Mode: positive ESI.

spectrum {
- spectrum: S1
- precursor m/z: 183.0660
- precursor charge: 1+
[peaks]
(91.054) 4 C7H7+ (C2H4O4 lost)
(97.063) 8
(97.966) 12
(109.063) 6
(113.966) 14
(119.943) 6
(123.043) 11 C7H7O2+ (C2H4O2 lost)
(127.075) 6 C7H11O2+ (C2O2 lost)
(130.959) 7
(131.977) 6
(137.038) 14
(137.061) 36 C8H9O2+ (CH2O2 lost)
(138.100) 5
(139.127) 6
(140.025) 7
(141.957) 17
(156.973) 6
(159.034) 8
(159.966) 37
(164.979) 10
(165.033) 11
(165.054) 100 C9H9O3+ (H2O lost)
(166.059) 18
(177.975) 6
(178.979) 6
(179.034) 5
(179.067) 9
(183.066) 21 C9H11O4+ precursor
}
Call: Ion C9H11O4+, likely [M+H]+ of C9H10O4; structure open. Estimated probability 0.95. RT 65 s.
Ranked candidates for C9H10O4 [M+H]+: 3,5-Dihydroxyphenylpropionoic acid, O=C(O)CCc1cc(O)cc(O)c1 26% | Dihydrocaffeic acid, O=C(O)CCc1ccc(O)c(O)c1 18% | 4-Hydroxyphenyllactic acid, CC(O)(C(=O)O)c1ccc(O)cc1 7% | O=C(O)CCc1ccc(O)cc1O 4% | other 45%

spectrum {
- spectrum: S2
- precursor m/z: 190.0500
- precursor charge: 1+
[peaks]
(98.985) 10
(129.030) 5
(133.007) 6
(134.053) 6
(139.985) 10
(144.988) 6
(148.038) 15 C8H6NO2+ (C2H2O lost)
(162.056) 100 C9H8NO2+ (CO lost)
(165.983) 7
(170.961) 4
(175.032) 6
(190.049) 51 C10H8NO3+ precursor
}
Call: Ion C10H8NO3+, likely [M+H]+ of C10H7NO3; structure open. Estimated probability 0.98. RT 88 s.
Ranked candidates for C10H7NO3 [M+H]+: Kynurenic acid, O=C(O)c1cc(=O)c2ccccc2[nH]1 30% | 2,8b-dihydro-1aH-oxireno[2,3-a][3]benzazepine-3,4-dione, O=C1NC2OC2c2ccccc2C1=O 5% | 8-hydroxy-2-quinolinecarboxylic acid, O=C(O)c1ccc2cccc(O)c2n1 4% | other 61%

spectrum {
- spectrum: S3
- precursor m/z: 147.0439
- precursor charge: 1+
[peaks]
(91.045) 2
(97.989) 2
(105.036) 3
(118.065) 2
(119.049) 22 C8H7O+ (CO lost)
(119.081) 2
(138.913) 3
(147.044) 100 C9H7O2+ precursor
}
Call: Composition C9H7O2+; not identified further. Estimated probability 0.99. RT 161 s.

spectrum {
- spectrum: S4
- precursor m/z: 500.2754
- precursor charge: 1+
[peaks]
(117.032) 3
(129.142) 2
(137.059) 7 C8H9O2+
(145.029) 9 C9H5O2+
(146.032) 4
(153.014) 2 C2H5N2O6+
(155.119) 2 C8H15N2O+
(177.054) 45 C10H9O3+
(178.059) 6
(234.111) 3
(236.127) 29 C13H18NO3+
(238.126) 3
(242.833) 2
(245.807) 2
(251.168) 2
(253.154) 7 C13H21N2O3+
(272.024) 2
(285.069) 2
(299.977) 3
(307.206) 5 C22H27O+ (C5H11N3O5 lost)
(324.227) 24 C17H30N3O3+ (C10H8O3 lost)
(325.228) 7
(342.326) 3
(370.227) 2 C25H28N3+ (C2H10O6 lost)
(431.698) 2
(484.276) 2
(498.263) 2
(500.277) 100 C27H38N3O6+ precursor
}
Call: Ion C27H38N3O6+, likely [M+H]+ of C27H37N3O6; structure open. Estimated probability 0.96. RT 168 s.
Ranked candidates for C27H37N3O6 [M+H]+: COc1cc(C=CC(=O)NCCCCNCCCNC(=O)CCc2ccc(O)c(OC)c2)ccc1O (in silico) 9% | COc1cc(C=CC(=O)N(CCCCN)CCCNC(=O)CCc2ccc(O)c(OC)c2)ccc1O (in silico) 5% | other 86%

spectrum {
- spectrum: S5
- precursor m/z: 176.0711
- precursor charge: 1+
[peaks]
(74.931) 5
(85.028) 8 C4H5O2+ (C6H5N lost)
(130.066) 100 C9H8N+ (CH2O2 lost)
(131.068) 11
(138.053) 11
(143.002) 7
(147.956) 10
(148.018) 11
(158.164) 12
(161.105) 6
(176.071) 59 C10H10NO2+ precursor
}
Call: Ion C10H10NO2+, likely [M+H]+ of C10H9NO2; structure open. Estimated probability 0.99. RT 172 s.
Ranked candidates for C10H9NO2 [M+H]+: Indole-3-acetic acid, O=C(O)Cc1c[nH]c2ccccc12 30% | other 70%

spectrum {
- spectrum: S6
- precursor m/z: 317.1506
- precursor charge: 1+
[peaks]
(95.069) 6
(105.032) 13 C7H5O+
(122.059) 6
(132.080) 20 C9H10N+ (C8H11NO4 lost)
(134.060) 18 C8H8NO+ (C9H13NO3 lost)
(135.059) 6
(136.074) 22
(148.075) 40 C9H10NO+ (C8H11NO3 lost)
(149.038) 7
(149.060) 100 C9H9O2+ (C8H12N2O2 lost)
(150.063) 27
(166.085) 75 C9H12NO2+ (C8H9NO2 lost)
(167.092) 16
(176.004) 6
(176.068) 8
(177.079) 6
(194.081) 95 C10H12NO3+ (C7H9NO lost)
(194.120) 6
(195.087) 24
(229.136) 9
(254.043) 7
(257.131) 6
(271.126) 8
(271.150) 21
(289.151) 11
(299.139) 53 C17H19N2O3+ (H2O lost)
(315.173) 8
(317.149) 37 C17H21N2O4+ precursor
}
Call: Composition C17H21N2O4+; not identified further. Estimated probability 0.98. RT 195 s.

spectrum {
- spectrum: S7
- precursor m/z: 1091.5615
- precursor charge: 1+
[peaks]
(141.018) 10 C6H5O4+
(145.049) 4 C6H9O4+
(163.059) 22 C6H11O5+
(177.037) 4
(177.161) 5
(191.181) 4 C14H23+
(201.167) 5
(203.182) 9
(207.176) 4
(243.212) 4 C18H27+
(295.103) 4 C11H19O9+
(321.079) 7 C12H17O10+
(325.125) 4
(339.092) 9 C12H19O11+
(365.324) 4
(405.351) 12 C30H45+
(423.362) 100 C30H47O+
(424.365) 28
(441.367) 12
(555.410) 5
(581.385) 5
(582.389) 4
(599.396) 12
(749.442) 6 C41H65O12+
(767.452) 11 C41H67O13+
(768.459) 4
(929.513) 5 C47H77O18+ (C6H10O5 lost)
(1091.562) 40 C53H87O23+ precursor
}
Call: Ion C53H87O23+, likely [M+H]+ of C53H86O23; structure open. Estimated probability 0.95. RT 230 s.
Ranked candidates for C53H86O23 [M+H]+: CC1(C)CC(OC2OCC(O)C(O)C2O)C2(C)CCC3(C)C(=CCC4C5(C)CCC(OC6OC(C(=O)O)C(O)C(O)C6OC6OC(CO)C(O)C(O)C6OC6OC(CO)C(O)C(O)C6O)C(C)(CO)C5CCC43C)C2C1 (in silico) 9% | CC1(C)CC2C3=CCC4C5(C)CCC(OC6OC(C(=O)O)C(O)C(O)C6OC6OC(CO)C(O)C(O)C6OC6OC(CO)C(O)C(O)C6O)C(C)(CO)C5CCC4(C)C3(C)CCC2(C)CC1OC1OCC(O)C(O)C1O 8% | other 83%

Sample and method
Organism: Homo sapiens
Instrument: impact
Preparation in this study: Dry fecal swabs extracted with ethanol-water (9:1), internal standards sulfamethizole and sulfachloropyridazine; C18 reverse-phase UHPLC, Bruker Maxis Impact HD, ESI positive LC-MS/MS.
Sample: material: feces; extract: ethanol-water (9:1); time: day 24; method: C18 reverse phase, ESI positive, Maxis Impact HD; clinical group: healthy
Study: Malawi Legume Study
Tags: Stool, metabolomics
